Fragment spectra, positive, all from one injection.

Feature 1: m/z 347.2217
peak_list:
  67.0545: 23.9  # C5H7+
  81.0700: 29.7  # C6H9+
  93.0699: 20.5  # C7H9+
  95.0855: 26.7  # C7H11+
  97.0648: 38.6  # C6H9O+
  107.0857: 33.0  # C8H11+
  109.1012: 43.6  # C8H13+
  119.0869: 19.1
  121.0649: 74.0  # C8H9O+
  123.0805: 33.8  # C8H11O+
  133.1019: 19.3  # C10H13+
  135.1171: 24.8  # C10H15+
  137.0463: 27.9
  155.1069: 28.2  # C9H15O2+
  173.1175: 98.6  # C9H17O3+
  195.1380: 26.0  # C12H19O2+
  277.2161: 29.7  # C18H29O2+
  293.1889: 27.6  # C21H25O+
  295.2305: 20.3
  311.1995: 27.2  # C21H27O2+
  329.2105: 62.7  # C21H29O3+
  347.2216: 100.0  # C21H31O4+ precursor
Assignment: Ion C21H31O4+, likely [M+H]+ of C21H30O4; structure open. Class: Steroids and steroid derivatives. Retention time: 156 s.
Chance of each structure for C21H30O4 [M+H]+: CC12CCC(=O)CC1=CCC1C2C(O)CC2(C)C(C(=O)CO)CCC12, p=44%; CC12CCC(=O)C=C1CCC1(C)C3CCC(C(=O)CO)C3CC(O)C21, p=7%; CC(=O)C1CCC2(O)C3CCC4=CC(=O)CCC4(C)C3C(O)CC12C, p=4%; 2beta,21-Dihydroxypregn-4-ene-3,20-dione, CC12CC(O)C(=O)C=C1CCC1C2CCC2(C)C(C(=O)CO)CCC12, p=4%; something else, p=41%

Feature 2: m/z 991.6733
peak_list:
  60.0812: 4.3  # C3H10N+
  86.0965: 13.6  # C5H12N+
  104.1071: 78.8  # C5H14NO+
  105.1116: 3.9
  184.0510: 3.4
  184.0736: 100.0  # C5H15NO4P+
  185.0770: 6.9
  478.3330: 6.0  # C31H44NO3+
  496.3402: 35.6
  497.3441: 9.1
Assignment: The ion is C48H101N2O14P2+. Retention time: 224 s.

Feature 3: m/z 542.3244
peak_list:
  60.0811: 3.4
  67.0545: 3.2
  86.0964: 15.1  # C5H12N+
  88.0392: 12.1  # C3H6NO2+
  91.0541: 3.6
  93.0698: 3.8
  98.9840: 4.3  # H4O4P+
  104.1069: 27.1  # C5H14NO+
  106.0498: 7.2  # C3H8NO3+
  124.9998: 6.0  # C2H6O4P+
  131.0856: 3.5
  184.0733: 100.0  # C5H15NO4P+
  185.0768: 6.3
  359.2577: 6.2  # C23H35O3+
Assignment: Level 3: LPC 20:5 | C28H48NO7P | [M+H]+. Retention time: 192 s.

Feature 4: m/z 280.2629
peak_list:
  55.0546: 9.9  # C4H7+
  56.0499: 14.6  # C3H6N+
  57.0707: 4.1  # C4H9+
  67.0545: 9.9  # C5H7+
  69.0701: 11.7  # C5H9+
  79.0549: 4.7  # C6H7+
  81.0699: 18.3  # C6H9+
  82.0653: 6.4  # C5H8N+
  83.0864: 8.1  # C6H11+
  91.0550: 3.6  # C7H7+
  93.0709: 4.6  # C7H9+
  95.0854: 16.7  # C7H11+
  96.0814: 3.0  # C6H10N+
  97.1022: 4.7  # C7H13+
  107.0868: 3.6
  109.1026: 5.3
  121.1026: 4.8
  250.2526: 10.1  # C17H32N+
  251.2590: 3.5
  262.2522: 10.9  # C18H32N+
  263.2607: 3.4
  280.2629: 100.0  # C18H34NO+ precursor
Assignment: The ion is C18H34NO+. Retention time: 181 s.

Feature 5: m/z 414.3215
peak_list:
  60.0811: 14.3  # C3H10N+
  67.0548: 3.4
  69.0706: 8.0  # C5H9+
  81.0706: 3.7
  85.0285: 100.0  # C4H5O2+
  119.0857: 79.0  # C9H11+
  120.0899: 4.0
  145.0518: 9.7
  414.3215: 60.4  # C23H44NO5+ precursor
Assignment: CAR 16:1;O, C23H43NO5, [M+H]+; acylcarnitine by its class-specific fragments. Retention time: 185 s.

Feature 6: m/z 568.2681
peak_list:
  67.0546: 47.7  # C5H7+
  79.0551: 39.6  # C6H7+
  81.0706: 36.7  # C6H9+
  88.0394: 100.0  # C3H6NO2+
  91.0542: 50.7  # C7H7+
  93.0709: 58.4  # C7H9+
  95.0864: 36.9  # C7H11+
  98.9853: 39.6  # H4O4P+
  105.0699: 47.0  # C8H9+
  106.0511: 32.1  # C3H8NO3+
  107.0866: 26.3  # C8H11+
  117.0714: 32.5
  119.0870: 40.6
  129.0562: 43.4
  129.0716: 28.7
  131.0876: 32.5
  133.1027: 25.2
  143.0873: 33.6
  145.1032: 29.3
  173.0233: 27.5
  184.0759: 24.9  # C12H10NO+
  383.2594: 59.4  # C25H35O3+
Assignment: Best ion formula, uncertain: C28H43NO9P+. Retention time: 170 s.

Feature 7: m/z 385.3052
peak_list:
  57.0704: 7.6
  71.0864: 5.6
  81.0708: 4.5  # C6H9+
  83.0606: 15.0  # C4H7N2+
  84.0445: 24.5  # C4H6NO+
  85.1021: 4.4  # C6H13+
  86.0972: 4.2
  95.0867: 6.8  # C7H11+
  101.0711: 8.9  # C4H9N2O+
  109.1023: 4.2  # C8H13+
  129.0661: 45.4  # C5H9N2O2+
  130.0502: 100.0  # C5H8NO3+
  131.0552: 5.2
  147.0766: 35.3  # C5H11N2O3+
  184.0764: 12.9
  256.2634: 7.1  # C16H34NO+
Assignment: Level 2: Gln-C16:0 | C21H40N2O4 | [M+H]+ | CCCCCCCCCCCCCCCC(=O)NC(CCC(N)=O)C(=O)O Chain, branch and double-bond positions are not determined. Retention time: 245 s.

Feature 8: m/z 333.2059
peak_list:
  67.0551: 23.0  # C5H7+
  79.0544: 30.7  # C6H7+
  81.0707: 38.5  # C6H9+
  91.0542: 44.8  # C7H7+
  93.0698: 41.0  # C7H9+
  95.0856: 31.9  # C7H11+
  105.0700: 39.6  # C8H9+
  107.0868: 39.2
  117.0699: 30.2  # C9H9+
  119.0858: 53.6  # C9H11+
  121.1028: 27.1
  131.0873: 28.8
  133.1031: 23.8
  135.0821: 23.2
  145.1032: 24.0
  149.0980: 30.0
  161.0981: 28.1
  187.1511: 27.1
  189.1637: 40.9  # C14H21+
  315.1948: 62.9  # C20H27O3+
  316.2037: 27.4  # C20H28O3+•
  333.2056: 100.0  # C20H29O4+ precursor
Assignment: The ion is C20H29O4+. Retention time: 145 s.

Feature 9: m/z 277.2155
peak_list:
  57.0703: 41.5  # C4H9+
  67.0546: 41.9  # C5H7+
  69.0708: 24.7  # C5H9+
  71.0865: 78.3  # C5H11+
  79.0552: 31.7  # C6H7+
  81.0699: 68.7  # C6H9+
  93.0709: 54.2  # C7H9+
  95.0857: 49.7  # C7H11+
  99.0816: 57.3  # C6H11O+
  105.0711: 23.6
  107.0868: 39.2
  109.1024: 23.5
  121.1013: 46.6  # C9H13+
  133.1030: 24.1
  135.1188: 64.2
  145.1015: 51.5  # C11H13+
  149.0256: 58.7
  161.1348: 25.0
  163.1140: 42.0
  179.1459: 26.0
  259.2113: 29.1
  277.2159: 100.0  # C18H29O2+ precursor
Assignment: The ion is C18H29O2+. Retention time: 236 s.

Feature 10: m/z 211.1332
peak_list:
  55.0551: 6.0  # C4H7+
  57.0707: 6.4  # C4H9+
  60.0451: 7.4
  69.0708: 18.4  # C5H9+
  75.0448: 6.9  # C3H7O2+
  81.0709: 18.5  # C6H9+
  83.0857: 25.6  # C6H11+
  88.0766: 17.3
  95.0492: 36.4  # C6H7O+
  95.0864: 18.9  # C7H11+
  97.1022: 17.8  # C7H13+
  109.1026: 19.8
  119.0868: 6.5
  123.1169: 100.0  # C9H15+
  124.1219: 14.1
  137.0965: 35.5  # C9H13O+
  139.0774: 14.9
  151.1139: 16.5
  170.1919: 10.5
  179.1070: 52.4  # C11H15O2+
  180.1117: 6.1
  194.0116: 6.7
Assignment: The ion is C12H19O3+. Retention time: 147 s.

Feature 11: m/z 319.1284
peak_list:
  109.8672: 3.6
  213.1038: 5.0  # C13H13N2O+
  226.0754: 4.3
  241.0973: 58.0  # C14H13N2O2+
  242.1038: 7.4  # C11H16NO5+
  255.1121: 58.7  # C15H15N2O2+
  256.1002: 40.8
  256.1230: 7.5
  257.1015: 12.1
  283.1071: 100.0  # C16H15N2O3+
  284.1158: 19.9  # C16H16N2O3+•
  301.1180: 32.3  # C16H17N2O4+
  302.1074: 25.5
  303.1093: 5.4
Assignment: Ion C16H19N2O5+, likely [M+H]+ of C16H18N2O5; structure open. Retention time: 124 s.
Chance of each structure for C16H18N2O5 [M+H]+: C=CC1=C(C)C(=O)NC1(O)C=C1NC(=O)C(CCC(=O)O)=C1C, p=19%; C=CC1=C(C)C(=O)NC1=CC1(O)NC(=O)C(CCC(=O)O)=C1C, p=8%; C=CC1=C(C)C(O)(C=C2NC(=O)C(CCC(=O)O)=C2C)NC1=O, p=6%; something else, p=67%

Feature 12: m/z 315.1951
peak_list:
  57.0704: 5.0
  60.0448: 3.3
  71.0858: 4.7
  81.0700: 3.7
  85.1012: 3.3
  95.0855: 5.6
  145.0650: 3.7  # C10H9O+
  147.0806: 3.2  # C10H11O+
  187.1120: 100.0  # C13H15O+
  188.1153: 15.5
  199.1120: 7.7  # C14H15O+
  213.1273: 4.4  # C15H17O+
  227.1431: 5.8  # C16H19O+
  240.0995: 3.4
  256.0028: 8.0
  269.1896: 7.0  # C19H25O+
  298.3094: 3.4
  312.0288: 3.8
  315.1951: 56.9  # C20H27O3+ precursor
Assignment: C20H26O3, [M+H]+: 1,4a-dimethyl-9-oxo-7-propan-2-yl-3,4,10,10a-tetrahydro-2H-phenanthrene-1-carboxylic acid or an isomer (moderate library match). CC(C)c1ccc2c(c1)C(=O)CC1C(C)(C(=O)O)CCCC21C. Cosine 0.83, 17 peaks. Retention time: 216 s.

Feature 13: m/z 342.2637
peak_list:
  60.0812: 7.6  # C3H10N+
  67.0550: 3.2
  69.0708: 3.5
  81.0707: 3.9
  83.0865: 3.4
  85.0285: 100.0  # C4H5O2+
  86.0326: 4.1
  93.0709: 3.8
  95.0865: 4.7  # C7H11+
  97.0658: 3.1
  109.1024: 3.3
  119.0869: 3.1
  121.1027: 3.4
  144.1040: 3.6
  157.0518: 4.4
  181.1617: 5.2
  184.0739: 6.4
  240.2320: 12.6  # C15H30NO+
  264.2726: 3.3
  283.1947: 12.4
  325.2224: 3.6
  342.2636: 39.0  # C19H36NO4+ precursor
Assignment: The ion is C19H36NO4+. Class: Fatty Acyls. Retention time: 168 s.

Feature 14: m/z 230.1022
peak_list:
  60.0816: 9.5  # C3H10N+
  72.0814: 7.4  # C4H10N+
  84.9604: 4.6
  86.0972: 5.1  # C5H12N+
  120.0451: 3.7
  127.0340: 19.8
  130.0517: 5.0
  138.0566: 4.2
  146.9631: 3.5
  152.0706: 100.0  # C8H10NO2+
  153.0751: 7.6
  166.0520: 3.7
  180.0652: 18.7  # C9H10NO3+
  184.0995: 11.3
  186.1084: 8.6
  198.0764: 43.8  # C9H12NO4+
  199.0823: 4.4
  212.0916: 24.4  # C10H14NO4+
Assignment: Ion C10H16NO5+, likely [M+H]+ of C10H15NO5; structure open. Retention time: 96 s.

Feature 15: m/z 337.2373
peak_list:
  67.0546: 46.4  # C5H7+
  69.0702: 38.2  # C5H9+
  79.0544: 44.9  # C6H7+
  81.0700: 69.5  # C6H9+
  91.0551: 40.7  # C7H7+
  93.0708: 60.6  # C7H9+
  95.0865: 42.1  # C7H11+
  101.0597: 36.4  # C5H9O2+
  105.0700: 49.0  # C8H9+
  117.0700: 35.7  # C9H9+
  119.0857: 53.7  # C9H11+
  121.1013: 34.9  # C9H13+
  131.0856: 48.5  # C10H11+
  133.1013: 38.3  # C10H13+
  135.0808: 33.4  # C9H11O+
  145.1014: 41.1  # C11H13+
  171.1193: 30.4
  217.1624: 34.0
  283.2045: 39.8  # C20H27O+
  301.2152: 100.0  # C20H29O2+
  302.2197: 40.8
  319.2272: 30.9  # C20H31O3+
Assignment: The ion is C20H33O4+. Retention time: 166 s.

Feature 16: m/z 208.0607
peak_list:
  138.0568: 5.2
  148.0393: 7.3  # C8H6NO2+
  149.0602: 8.1  # C9H9O2+
  150.0569: 9.2
  162.0551: 18.8  # C9H8NO2+
  164.0727: 5.5
  166.0499: 100.0  # C8H8NO3+
  167.0532: 10.2
  180.0656: 19.0  # C9H10NO3+
  203.9413: 4.2
Assignment: The ion is C10H10NO4+. Retention time: 111 s.

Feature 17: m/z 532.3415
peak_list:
  55.0551: 4.1  # C4H7+
  67.0546: 15.3  # C5H7+
  69.0701: 7.5  # C5H9+
  79.0545: 8.3  # C6H7+
  81.0700: 17.8  # C6H9+
  83.0857: 6.5  # C6H11+
  86.0965: 4.5  # C5H12N+
  91.0543: 5.2  # C7H7+
  93.0699: 14.5  # C7H9+
  95.0855: 19.3  # C7H11+
  104.1071: 30.9  # C5H14NO+
  107.0856: 9.2  # C8H11+
  109.1013: 7.4  # C8H13+
  121.1028: 8.1
  133.1030: 4.3
  135.1187: 4.4
  184.0742: 4.6  # C5H15NO4P+
  195.0034: 6.5
  391.2727: 4.1
  391.3210: 100.0  # C25H43O3+
  392.3241: 31.3
  393.3272: 4.5
Assignment: Ion C27H51NO7P+, likely [M+H]+ of C27H50NO7P; structure open. Class: Glycerophospholipids. Retention time: 245 s.

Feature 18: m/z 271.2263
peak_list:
  55.0550: 18.8  # C4H7+
  57.0707: 33.6  # C4H9+
  67.0550: 21.5  # C5H7+
  69.0702: 50.6  # C5H9+
  71.0859: 100.0  # C5H11+
  81.0701: 56.5  # C6H9+
  83.0856: 39.8  # C6H11+
  85.1021: 26.8  # C6H13+
  93.0712: 26.3
  95.0857: 60.2  # C7H11+
  97.1013: 49.6  # C7H13+
  99.0806: 79.1  # C6H11O+
  107.0865: 11.2  # C8H11+
  109.1013: 42.5  # C8H13+
  111.1180: 30.0  # C8H15+
  113.0974: 27.4
  121.1028: 33.3
  123.1185: 29.3
  147.1183: 11.1
  217.1986: 25.1
  255.2135: 12.0
  271.2280: 48.7  # C16H31O3+ precursor
Assignment: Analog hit: FA 18:2;O | [M+H]+ | delta -26.0157 | -C2H2. Likely C16H30O3, observed as [M+H]+. Most simply C2H2 fewer, position undetermined. The formula is firmer than the structure. Retention time: 233 s.

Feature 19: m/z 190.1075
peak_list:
  59.0496: 7.2  # C3H7O+
  69.0707: 4.3  # C5H9+
  72.0810: 88.1  # C4H10N+
  73.0848: 4.3
  105.9630: 32.8
  116.9665: 11.7
  118.0864: 7.5  # C5H12NO2+
  121.9663: 10.6
  123.9658: 4.7
  139.9823: 19.7
  144.1020: 100.0  # C7H14NO2+
  145.1055: 9.5
  146.0290: 3.7
  146.0602: 6.4
  149.9547: 8.7
  162.0549: 29.6
  166.9835: 4.9
  167.9530: 4.2
  167.9649: 7.7
  167.9792: 34.6
Assignment: The ion is C8H16NO4+. Retention time: 92 s.

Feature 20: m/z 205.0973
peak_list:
  118.0651: 2.3
  144.0808: 2.8  # C10H10N+
  145.0758: 3.9  # C9H9N2+
  146.0601: 17.6  # C9H8NO+
  147.0638: 2.0
  159.0916: 2.3
  173.0710: 65.9  # C10H9N2O+
  174.0744: 8.3
  188.0707: 23.7  # C11H10NO2+
  189.0742: 3.5
  205.0972: 100.0  # C11H13N2O2+ precursor
Assignment: Ion C11H13N2O2+, likely [M+H]+ of C11H12N2O2; structure open. Retention time: 85 s.

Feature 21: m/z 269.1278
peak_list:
  69.0337: 26.5  # C4H5O+
  69.0704: 6.1  # C5H9+
  81.0705: 12.6  # C6H9+
  95.0862: 5.0  # C7H11+
  109.1024: 5.2
  111.0453: 15.7
  121.1024: 4.9  # C9H13+
  129.0563: 18.1
  134.0613: 7.5
  151.1129: 5.0
  181.0898: 5.1
  196.1149: 14.8
  213.1405: 7.5
  224.1071: 56.6  # C15H14NO+
  225.1132: 5.2
  226.1097: 57.0  # C14H14N2O+•
  227.1148: 5.9
  237.0802: 4.9
  241.1330: 37.9  # C15H17N2O+
  252.1033: 5.6  # C16H14NO2+
  254.1068: 6.7  # C15H14N2O2+•
  269.1279: 100.0  # C16H17N2O2+ precursor
Assignment: Ion C16H17N2O2+, likely [M+H]+ of C16H16N2O2; structure open. Retention time: 163 s.
Chance of each structure for C16H16N2O2 [M+H]+: CC1=CC(C)=NC1=C1C(=O)C(c2[nH]c(C)cc2C)C1=O, p=14%; CC1=CC(=NN=C2C=C(C)C(=O)C(C)=C2)C=C(C)C1=O (in silico), p=5%; something else, p=81%

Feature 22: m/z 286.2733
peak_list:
  55.0550: 3.1  # C4H7+
  56.0499: 6.9
  57.0708: 3.8
  67.0550: 4.6
  69.0703: 5.6  # C5H9+
  71.0864: 4.3  # C5H11+
  81.0700: 5.1
  83.0856: 4.9  # C6H11+
  86.0602: 4.9
  88.0765: 3.4
  93.0707: 3.3
  95.0856: 6.1
  100.0757: 9.8
  238.2523: 8.4
  250.2525: 7.8
  268.2630: 100.0  # C17H34NO+
  269.2665: 25.5
  286.2735: 18.2  # C17H36NO2+ precursor
Assignment: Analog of 1-desoxymethylsphinganine (m17:0) (CCCCCCCCCCCCCCCC(O)CN); mass difference +13.9793, +O -H2. So [M+H]+ of C17H35NO2. The scaffold is a hypothesis. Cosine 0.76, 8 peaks. Retention time: 182 s.

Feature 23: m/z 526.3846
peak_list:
  60.0812: 3.6
  86.0965: 11.3  # C5H12N+
  104.1070: 100.0  # C5H14NO+
  105.1103: 5.8
  124.9999: 3.6
  184.0736: 17.7  # C5H15NO4P+
  526.3881: 13.1  # C26H57NO7P+ precursor
Assignment: The ion is C26H57NO7P+. Retention time: 239 s.

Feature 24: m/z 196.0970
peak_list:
  108.0810: 3.1
  109.0649: 4.8  # C7H9O+
  113.9639: 8.4
  131.9743: 5.1
  136.0760: 13.2  # C8H10NO+
  164.0705: 100.0  # C9H10NO2+
  165.0741: 12.4
  181.0733: 8.2
  182.0814: 12.5  # C9H12NO3+
  196.0970: 12.0  # C10H14NO3+ precursor
Assignment: Ion C10H14NO3+, likely [M+H]+ of C10H13NO3; structure open. Retention time: 171 s.

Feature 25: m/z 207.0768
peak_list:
  120.0809: 100.0  # C8H10N+
  121.0842: 4.8
  149.0599: 4.1  # C9H9O2+
  161.0708: 12.5  # C9H9N2O+
  162.0912: 12.5
  163.0865: 23.8  # C9H11N2O+
  166.0501: 3.1
  166.0863: 24.6
  189.0661: 70.7  # C10H9N2O2+
  190.0694: 10.3
Assignment: The ion is C10H11N2O3+. Retention time: 115 s.

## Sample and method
Sample origin: Mus musculus
MS platform: Q-Exactive
Preparation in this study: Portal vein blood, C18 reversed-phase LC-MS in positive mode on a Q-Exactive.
Treatment: intermittent hypoxia (IHH)
Genotype: LDLR knockout
Time: 6 weeks
Medium: high-fat diet
Latitude and longitude as deposited: 32.84 N, 117.26 W
Material: portal vein blood
Method: C18 reversed-phase, positive mode, Q-Exactive
Data set: Mouse Blood Metabolites
